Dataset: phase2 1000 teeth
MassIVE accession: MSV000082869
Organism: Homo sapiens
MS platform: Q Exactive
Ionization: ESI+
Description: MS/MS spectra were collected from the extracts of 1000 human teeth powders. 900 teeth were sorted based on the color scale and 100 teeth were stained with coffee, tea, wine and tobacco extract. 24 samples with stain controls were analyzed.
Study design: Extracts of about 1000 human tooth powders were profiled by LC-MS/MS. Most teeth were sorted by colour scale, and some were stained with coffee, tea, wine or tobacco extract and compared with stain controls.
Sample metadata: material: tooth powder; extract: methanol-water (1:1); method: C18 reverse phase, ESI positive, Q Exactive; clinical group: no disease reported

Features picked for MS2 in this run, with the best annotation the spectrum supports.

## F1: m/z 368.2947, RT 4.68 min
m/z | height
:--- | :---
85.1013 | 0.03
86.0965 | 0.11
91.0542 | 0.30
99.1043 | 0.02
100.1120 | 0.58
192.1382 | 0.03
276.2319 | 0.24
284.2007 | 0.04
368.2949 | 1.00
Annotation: C25H38NO+; most likely C25H38NO as [M]+. No structure assigned. Class: Benzene and substituted derivatives. Estimated probability 0.93.
Fragment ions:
- 368.2949 C25H38NO+ (precursor)
- 284.2007 C19H26NO+
- 276.2319 C18H30NO+
- 192.1382 C12H18NO+
- 100.1120 C6H14N+
- 91.0542 C7H7+
- 86.0965 C5H12N+
- 85.1013 C6H13+
Chance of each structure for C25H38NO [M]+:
- CC[N+](CC)(CCOc1ccc(C(C)(C)C(C)C)cc1)Cc1ccccc1 (in silico), p=19%
- something else, p=81%

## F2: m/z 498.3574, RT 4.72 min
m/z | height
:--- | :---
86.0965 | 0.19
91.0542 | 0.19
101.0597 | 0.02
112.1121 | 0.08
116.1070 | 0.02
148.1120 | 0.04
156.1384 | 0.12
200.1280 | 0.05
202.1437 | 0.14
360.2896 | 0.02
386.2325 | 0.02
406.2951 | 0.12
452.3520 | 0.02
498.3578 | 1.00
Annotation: Tentative composition C31H48NO4+. Estimated probability 0.85.
Fragment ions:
- 498.3578 C31H48NO4+ (precursor)
- 452.3520 C30H46NO2+
- 406.2951 C24H40NO4+
- 386.2325 C23H32NO4+
- 360.2896 C23H38NO2+
- 202.1437 C10H20NO3+
- 200.1280 C10H18NO3+
- 156.1384 C9H18NO+
- 148.1120 C10H14N+
- 116.1070 C6H14NO+
- 112.1121 C7H14N+
- 101.0597 C5H9O2+
- 91.0542 C7H7+
- 86.0965 C5H12N+

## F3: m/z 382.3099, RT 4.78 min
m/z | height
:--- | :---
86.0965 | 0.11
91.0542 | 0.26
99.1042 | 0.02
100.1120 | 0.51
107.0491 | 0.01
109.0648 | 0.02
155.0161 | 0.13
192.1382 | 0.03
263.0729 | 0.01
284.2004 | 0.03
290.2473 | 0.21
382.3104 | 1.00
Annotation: C26H40NO+; most likely C26H40NO as [M]+. No structure assigned. Estimated probability 0.94.
Fragment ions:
- 382.3104 C26H40NO+ (precursor)
- 290.2473 C19H32NO+
- 284.2004 C19H26NO+
- 192.1382 C12H18NO+
- 100.1120 C6H14N+
- 91.0542 C7H7+
- 86.0965 C5H12N+

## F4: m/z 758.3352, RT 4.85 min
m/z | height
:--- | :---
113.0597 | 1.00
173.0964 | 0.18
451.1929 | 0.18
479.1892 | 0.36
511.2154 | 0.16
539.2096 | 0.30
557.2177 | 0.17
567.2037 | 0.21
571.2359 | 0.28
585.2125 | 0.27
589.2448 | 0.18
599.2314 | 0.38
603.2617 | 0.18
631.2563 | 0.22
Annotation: Unassigned.

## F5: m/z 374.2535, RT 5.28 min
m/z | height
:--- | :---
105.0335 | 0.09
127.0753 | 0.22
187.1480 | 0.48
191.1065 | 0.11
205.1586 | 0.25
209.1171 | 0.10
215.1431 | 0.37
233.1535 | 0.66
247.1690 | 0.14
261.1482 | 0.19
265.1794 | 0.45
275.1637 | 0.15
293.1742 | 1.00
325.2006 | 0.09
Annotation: C19H36NO6+; most likely C19H32O6 as [M+NH4]+. No structure assigned. Estimated probability 0.96.
Fragment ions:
- 325.2006 C18H29O5+
- 293.1742 C17H25O4+
- 275.1637 C17H23O3+
- 265.1794 C16H25O3+
- 261.1482 C16H21O3+
- 247.1690 C16H23O2+
- 205.1586 C14H21O+
- 191.1065 C12H15O2+
- 187.1480 C14H19+
- 127.0753 C7H11O2+
- 105.0335 C7H5O+

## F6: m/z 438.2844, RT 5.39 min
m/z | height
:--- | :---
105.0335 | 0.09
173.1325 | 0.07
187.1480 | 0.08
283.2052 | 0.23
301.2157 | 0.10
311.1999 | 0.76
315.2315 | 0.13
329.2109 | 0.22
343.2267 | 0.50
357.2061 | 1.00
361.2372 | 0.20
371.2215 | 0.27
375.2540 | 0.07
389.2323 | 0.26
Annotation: C24H40NO6+; most likely C24H36O6 as [M+NH4]+. No structure assigned. Class: Prenol lipids. Estimated probability 0.75.
Fragment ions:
- 389.2323 C23H33O5+
- 375.2540 C23H35O4+
- 371.2215 C23H31O4+
- 361.2372 C22H33O4+
- 357.2061 C22H29O4+
- 343.2267 C22H31O3+
- 329.2109 C21H29O3+
- 315.2315 C21H31O2+
- 311.1999 C21H27O2+
- 301.2157 C20H29O2+
- 187.1480 C14H19+
- 173.1325 C13H17+
- 105.0335 C7H5O+

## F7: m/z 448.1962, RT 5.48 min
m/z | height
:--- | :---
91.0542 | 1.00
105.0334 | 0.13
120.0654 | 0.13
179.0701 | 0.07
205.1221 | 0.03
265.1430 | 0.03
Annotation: Ion C23H30NO8+; neutral C23H26O8, RDBE 11; structure open.
Fragment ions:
- 179.0701 C10H11O3+
- 105.0334 C7H5O+
- 91.0542 C7H7+

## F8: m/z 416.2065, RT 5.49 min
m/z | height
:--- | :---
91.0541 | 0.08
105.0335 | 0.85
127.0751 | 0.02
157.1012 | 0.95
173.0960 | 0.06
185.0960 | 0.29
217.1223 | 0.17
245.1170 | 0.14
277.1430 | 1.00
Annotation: The ion is C23H30NO6+. Class: Benzene and substituted derivatives. Estimated probability 1.00.
Fragment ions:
- 277.1430 C16H21O4+
- 245.1170 C15H17O3+
- 217.1223 C14H17O2+
- 185.0960 C13H13O+
- 173.0960 C12H13O+
- 157.1012 C12H13+
- 105.0335 C7H5O+
- 91.0541 C7H7+

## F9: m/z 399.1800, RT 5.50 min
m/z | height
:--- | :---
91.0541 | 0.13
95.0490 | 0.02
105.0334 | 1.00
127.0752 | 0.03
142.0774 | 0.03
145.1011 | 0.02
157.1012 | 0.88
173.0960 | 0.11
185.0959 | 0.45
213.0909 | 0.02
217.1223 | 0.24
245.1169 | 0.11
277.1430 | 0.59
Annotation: Tentative composition C23H27O6+. Estimated probability 0.70.
Fragment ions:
- 277.1430 C16H21O4+
- 245.1169 C15H17O3+
- 217.1223 C14H17O2+
- 185.0959 C13H13O+
- 173.0960 C12H13O+
- 157.1012 C12H13+
- 105.0334 C7H5O+
- 91.0541 C7H7+

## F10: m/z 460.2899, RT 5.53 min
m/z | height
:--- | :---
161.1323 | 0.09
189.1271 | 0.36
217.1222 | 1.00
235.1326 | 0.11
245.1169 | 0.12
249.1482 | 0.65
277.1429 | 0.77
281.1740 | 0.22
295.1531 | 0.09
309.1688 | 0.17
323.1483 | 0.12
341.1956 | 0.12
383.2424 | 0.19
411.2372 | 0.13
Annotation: C23H42NO8+; most likely C23H38O8 as [M+NH4]+. No structure assigned. Estimated probability 0.99.
Fragment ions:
- 411.2372 C22H35O7+
- 383.2424 C21H35O6+
- 341.1956 C18H29O6+
- 281.1740 C16H25O4+
- 249.1482 C15H21O3+
- 245.1169 C15H17O3+
- 235.1326 C14H19O3+
- 217.1222 C14H17O2+
- 189.1271 C13H17O+
- 161.1323 C12H17+

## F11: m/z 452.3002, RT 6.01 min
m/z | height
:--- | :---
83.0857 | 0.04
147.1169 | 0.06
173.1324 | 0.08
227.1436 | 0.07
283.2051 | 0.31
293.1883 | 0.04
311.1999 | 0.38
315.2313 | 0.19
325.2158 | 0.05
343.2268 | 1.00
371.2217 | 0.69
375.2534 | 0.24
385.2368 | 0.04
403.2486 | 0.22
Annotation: C25H42NO6+; most likely C25H38O6 as [M+NH4]+. No structure assigned. Estimated probability 0.99.
Fragment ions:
- 403.2486 C24H35O5+
- 375.2534 C23H35O4+
- 371.2217 C23H31O4+
- 343.2268 C22H31O3+
- 325.2158 C22H29O2+
- 315.2313 C21H31O2+
- 227.1436 C16H19O+
- 173.1324 C13H17+
- 147.1169 C11H15+

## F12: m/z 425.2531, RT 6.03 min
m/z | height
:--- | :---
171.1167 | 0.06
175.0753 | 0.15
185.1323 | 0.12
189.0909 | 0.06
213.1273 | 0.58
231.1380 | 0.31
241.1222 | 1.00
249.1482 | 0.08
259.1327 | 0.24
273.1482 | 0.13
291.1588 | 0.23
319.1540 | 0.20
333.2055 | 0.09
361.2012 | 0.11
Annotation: Unknown.

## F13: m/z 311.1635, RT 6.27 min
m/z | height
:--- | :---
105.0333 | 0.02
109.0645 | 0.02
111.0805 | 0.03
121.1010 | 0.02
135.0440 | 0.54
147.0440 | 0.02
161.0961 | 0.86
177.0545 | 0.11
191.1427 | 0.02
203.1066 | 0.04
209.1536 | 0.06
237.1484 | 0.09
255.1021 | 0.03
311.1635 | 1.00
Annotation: C20H22O3, seen as [M+H]+. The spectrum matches Avobenzone, COc1ccc(C(=O)CC(=O)c2ccc(C(C)(C)C)cc2)cc1 (MSI level 2).
Fragment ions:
- 311.1635 C20H23O3+ (precursor)
- 255.1021 C16H15O3+ (piece *c1ccc(C(=O)CC(=O)c2ccc(OC)cc2)cc1)
- 203.1066 C13H15O2+ (piece *C(=O)CC(=O)c1ccc(C(C)(C)C)cc1)
- 177.0545 C10H9O3+ (piece *C(=O)CC(=O)c1ccc(OC)cc1)
- 161.0961 C11H13O+ (piece *C(=O)c1ccc(C(C)(C)C)cc1)
- 147.0440 C9H7O2+
- 135.0440 C8H7O2+ methylenedioxybenzyl or methoxybenzoyl
- 121.1010 C9H13+
- 105.0333 C7H5O+ benzoyl

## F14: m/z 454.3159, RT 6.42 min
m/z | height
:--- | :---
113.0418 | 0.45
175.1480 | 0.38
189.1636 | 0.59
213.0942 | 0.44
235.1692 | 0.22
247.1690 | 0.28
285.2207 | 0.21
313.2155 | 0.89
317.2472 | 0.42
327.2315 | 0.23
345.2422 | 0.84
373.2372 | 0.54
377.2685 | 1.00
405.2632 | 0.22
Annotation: C25H44NO6+; most likely C25H40O6 as [M+NH4]+. No structure assigned. Estimated probability 0.98.
Fragment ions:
- 405.2632 C24H37O5+
- 377.2685 C23H37O4+
- 373.2372 C23H33O4+
- 345.2422 C22H33O3+
- 327.2315 C22H31O2+
- 317.2472 C21H33O2+
- 247.1690 C16H23O2+
- 235.1692 C15H23O2+
- 189.1636 C14H21+
- 175.1480 C13H19+

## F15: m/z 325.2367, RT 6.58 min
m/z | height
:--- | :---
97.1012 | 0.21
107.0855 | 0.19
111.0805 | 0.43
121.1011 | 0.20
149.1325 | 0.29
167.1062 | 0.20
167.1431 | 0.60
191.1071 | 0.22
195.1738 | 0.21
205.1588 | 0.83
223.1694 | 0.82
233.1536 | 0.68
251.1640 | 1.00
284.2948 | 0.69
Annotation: Tentative composition C19H33O4+. Estimated probability 0.84.
Fragment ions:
- 251.1640 C15H23O3+
- 223.1694 C14H23O2+
- 205.1588 C14H21O+
- 195.1738 C13H23O+
- 167.1431 C11H19O+
- 167.1062 C10H15O2+
- 149.1325 C11H17+
- 121.1011 C9H13+
- 111.0805 C7H11O+
- 107.0855 C8H11+
- 97.1012 C7H13+

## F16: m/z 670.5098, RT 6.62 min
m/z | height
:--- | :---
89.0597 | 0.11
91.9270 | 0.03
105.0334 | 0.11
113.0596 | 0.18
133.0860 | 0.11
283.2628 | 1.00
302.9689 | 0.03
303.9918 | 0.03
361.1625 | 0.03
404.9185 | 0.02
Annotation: C34H72NO11+; most likely C34H68O11 as [M+NH4]+. No structure assigned. Class: Fatty Acyls. Estimated probability 0.97.
Fragment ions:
- 283.2628 C18H35O2+
- 133.0860 C6H13O3+
- 113.0596 C6H9O2+
- 105.0334 C7H5O+
- 89.0597 C4H9O2+
Chance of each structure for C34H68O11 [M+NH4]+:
- CCCCCCCCCCCCCCCC(=O)OCCOCCOCCOCCOCCOCCOCCOCCOCCO, p=51%
- something else, p=49%

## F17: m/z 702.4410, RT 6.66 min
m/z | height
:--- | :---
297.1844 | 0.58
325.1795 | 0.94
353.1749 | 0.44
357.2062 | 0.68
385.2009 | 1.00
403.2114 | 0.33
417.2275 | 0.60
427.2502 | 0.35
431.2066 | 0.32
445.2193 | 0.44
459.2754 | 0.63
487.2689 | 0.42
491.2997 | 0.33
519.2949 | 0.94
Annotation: Unassigned.

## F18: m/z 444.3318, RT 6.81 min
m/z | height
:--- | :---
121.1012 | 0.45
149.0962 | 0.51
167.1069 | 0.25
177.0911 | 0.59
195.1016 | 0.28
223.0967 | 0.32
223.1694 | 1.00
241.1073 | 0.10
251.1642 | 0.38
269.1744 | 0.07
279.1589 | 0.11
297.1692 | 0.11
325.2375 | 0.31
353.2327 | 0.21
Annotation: C24H46NO6+; most likely C24H42O6 as [M+NH4]+. No structure assigned. Estimated probability 0.98.
Fragment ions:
- 325.2375 C19H33O4+
- 269.1744 C15H25O4+
- 241.1073 C12H17O5+
- 223.1694 C14H23O2+
- 223.0967 C12H15O4+
- 195.1016 C11H15O3+
- 177.0911 C11H13O2+
- 167.1069 C10H15O2+
- 149.0962 C10H13O+
- 121.1012 C9H13+
Chance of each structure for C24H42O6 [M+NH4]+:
- tributyl 1,1,3-trimethylhex-5-ene-1,3,5-tricarboxylate, C=C(CC(C)(CC(C)(C)C(=O)OCCCC)C(=O)OCCCC)C(=O)OCCCC, p=29%
- something else, p=71%

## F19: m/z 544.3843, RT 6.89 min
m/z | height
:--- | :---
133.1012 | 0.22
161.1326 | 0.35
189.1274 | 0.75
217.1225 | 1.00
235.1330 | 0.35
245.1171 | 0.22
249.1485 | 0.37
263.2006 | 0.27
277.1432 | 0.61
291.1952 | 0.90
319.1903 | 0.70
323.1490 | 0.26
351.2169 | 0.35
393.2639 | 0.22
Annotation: C29H54NO8+; most likely C29H50O8 as [M+NH4]+. No structure assigned. Estimated probability 0.99.
Fragment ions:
- 291.1952 C18H27O3+
- 277.1432 C16H21O4+
- 263.2006 C17H27O2+
- 249.1485 C15H21O3+
- 245.1171 C15H17O3+
- 235.1330 C14H19O3+
- 217.1225 C14H17O2+
- 189.1274 C13H17O+
- 161.1326 C12H17+
- 133.1012 C10H13+

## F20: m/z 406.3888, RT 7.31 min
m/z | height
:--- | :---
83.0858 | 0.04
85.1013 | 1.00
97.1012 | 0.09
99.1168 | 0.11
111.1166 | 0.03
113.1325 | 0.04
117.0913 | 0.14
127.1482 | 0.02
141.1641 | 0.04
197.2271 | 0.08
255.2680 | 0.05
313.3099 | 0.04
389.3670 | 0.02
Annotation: C23H52NO4+; most likely C23H48O4 as [M+NH4]+. No structure assigned. Estimated probability 0.96.
Fragment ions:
- 313.3099 C20H41O2+
- 197.2271 C14H29+
- 117.0913 C6H13O2+
- 113.1325 C8H17+
- 99.1168 C7H15+
- 97.1012 C7H13+
- 85.1013 C6H13+
- 83.0858 C6H11+
Chance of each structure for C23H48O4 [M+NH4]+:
- CCCCCCCCCCCCCCOCC(C)OCC(C)OCC(C)O, p=23%
- 2-[2-(2-tetradecoxypropoxy)propoxy]propan-1-ol, CCCCCCCCCCCCCCOC(C)COC(C)COC(C)CO, p=3%
- something else, p=74%

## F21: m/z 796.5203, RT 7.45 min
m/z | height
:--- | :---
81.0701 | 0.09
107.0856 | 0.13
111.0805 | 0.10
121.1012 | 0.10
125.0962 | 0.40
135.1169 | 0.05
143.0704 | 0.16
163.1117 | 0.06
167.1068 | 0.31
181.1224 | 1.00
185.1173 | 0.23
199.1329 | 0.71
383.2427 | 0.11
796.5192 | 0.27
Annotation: [M+NH4]+ of Trinactin (C43H70O12); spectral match. CCC1CC2CCC(O2)C(C)C(=O)OC(CC)CC2CCC(O2)C(C)C(=O)OC(CC)CC2CCC(O2)C(C)C(=O)OC(C)CC2CCC(O2)C(C)C(=O)O1. Compound class: Phenylpropanoids and polyketides > Macrolides and analogues.
Fragment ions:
- 796.5192 C43H74NO12+ (precursor)
- 383.2427 C21H35O6+
- 199.1329 C11H19O3+
- 185.1173 C10H17O3+
- 181.1224 C11H17O2+
- 167.1068 C10H15O2+
- 163.1117 C11H15O+
- 143.0704 C7H11O3+
- 135.1169 C10H15+
- 125.0962 C8H13O+
- 121.1012 C9H13+
- 111.0805 C7H11O+
- 107.0856 C8H11+
- 81.0701 C6H9+

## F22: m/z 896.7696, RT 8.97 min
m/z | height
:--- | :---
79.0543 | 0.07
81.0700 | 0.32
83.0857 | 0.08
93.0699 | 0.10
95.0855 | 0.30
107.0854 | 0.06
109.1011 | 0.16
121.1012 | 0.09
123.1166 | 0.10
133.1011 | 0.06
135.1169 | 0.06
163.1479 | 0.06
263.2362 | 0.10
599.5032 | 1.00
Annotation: Lipid: TG 54:6 (C57H98O6, [M+NH4]+).
Fragment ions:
- 599.5032 C39H67O4+
- 263.2362 C18H31O+
- 163.1479 C12H19+
- 135.1169 C10H15+
- 133.1011 C10H13+
- 123.1166 C9H15+
- 121.1012 C9H13+
- 109.1011 C8H13+
- 107.0854 C8H11+
- 95.0855 C7H11+
- 93.0699 C7H9+
- 83.0857 C6H11+
- 81.0700 C6H9+
- 79.0543 C6H7+
